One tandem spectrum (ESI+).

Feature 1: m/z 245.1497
HIGH [20-100%]: 70.0660 [C4H8N+]; 84.0449 [C4H6NO+]; 84.0814 [C5H10N+]; 114.0557 [C5H8NO2+]; 245.1501 [C11H21N2O4+ precursor]
MID [5-20%]: 72.0823; 86.0965 [C5H12N+]; 97.0294 [C5H5O2+]; 100.0756 [C5H10NO+]; 113.0332; 140.0702 [C7H10NO2+]; 158.0830; 183.1129 [C9H15N2O2+ (loss of C2H6O2)]; 228.1349
ID: The ion is C11H21N2O4+. Estimated probability 0.98. Elutes at 0.3 min.

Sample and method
Species: Acinonyx jubatus
Acquired on: maXis
Material: feces
Health: unhealthy
Method: C18 positive ESI maXis
Time: Day 6
Project: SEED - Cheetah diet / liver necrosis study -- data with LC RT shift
